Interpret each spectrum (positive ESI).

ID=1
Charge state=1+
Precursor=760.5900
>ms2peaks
pic 86.094 / 1, pic 101.070 / 2, pic 168.065 / 1, pic 184.040 / 3, pic 184.073 / 100 = C5H15NO4P+, pic 185.076 / 7, pic 186.076 / 1, pic 313.274 / 1, pic 402.957 / 2, pic 464.291 / 1
pic 480.277 / 1, pic 553.394 / 1, pic 738.776 / 1, pic 756.575 / 1, pic 757.558 / 9, pic 758.125 / 1, pic 758.555 / 6, pic 760.586 / 22 = precursor
Result: Ion C42H83NO8P+, likely [M+H]+ of C42H82NO8P; structure open. Class: Glycerophospholipids. (p = 0.95). tR 9.9 min.

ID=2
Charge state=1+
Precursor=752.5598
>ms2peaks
pic 86.096 / 9 = C5H12N+, pic 95.087 / 8 = C7H11+, pic 109.098 / 7, pic 111.116 / 16 = C8H15+, pic 119.079 / 7, pic 146.980 / 8, pic 184.072 / 100 = C5H15NO4P+, pic 273.188 / 11, pic 312.237 / 8, pic 362.278 / 8 = C19H41NO3P+
pic 387.293 / 16, pic 423.291 / 9, pic 447.297 / 10, pic 570.529 / 7, pic 611.537 / 40 = C41H71O3+, pic 612.543 / 20 = C37H75NO3P+, pic 750.548 / 32, pic 752.555 / 28
Result: Ion formula C43H79NO7P+; adduct and structure open. (p = 0.90). tR 10.1 min.

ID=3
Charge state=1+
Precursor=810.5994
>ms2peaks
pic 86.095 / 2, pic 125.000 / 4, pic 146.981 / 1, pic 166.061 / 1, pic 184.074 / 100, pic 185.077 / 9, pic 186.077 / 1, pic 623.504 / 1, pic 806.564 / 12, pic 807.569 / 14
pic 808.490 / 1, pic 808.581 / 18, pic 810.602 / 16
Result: Fragments are those of a phosphatidylcholine. Mass fits PC 38:4, C46H84NO8P, as [M+H]+. tR 10.0 min.

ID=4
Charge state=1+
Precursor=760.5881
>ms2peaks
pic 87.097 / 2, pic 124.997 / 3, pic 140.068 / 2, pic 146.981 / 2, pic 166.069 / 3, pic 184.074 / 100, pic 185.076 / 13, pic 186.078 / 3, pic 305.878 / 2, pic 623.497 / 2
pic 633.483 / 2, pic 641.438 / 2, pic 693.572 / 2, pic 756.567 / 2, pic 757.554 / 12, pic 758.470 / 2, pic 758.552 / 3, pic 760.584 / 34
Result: phosphatidylcholine; PC 34:1; C42H82NO8P; [M+H]+. tR 10.0 min.

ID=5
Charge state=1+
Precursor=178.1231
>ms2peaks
pic 91.055 / 10 = C7H7+ (loss of C4H9NO), pic 112.991 / 8, pic 119.049 / 10 = C8H7O+ (loss of C3H9N), pic 155.033 / 5, pic 178.123 / 100 = precursor
Result: Ion formula C11H16NO+; adduct and structure open. (p = 0.99). tR 10.0 min.

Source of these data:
MS platform: maXis
Run type: blank
Method: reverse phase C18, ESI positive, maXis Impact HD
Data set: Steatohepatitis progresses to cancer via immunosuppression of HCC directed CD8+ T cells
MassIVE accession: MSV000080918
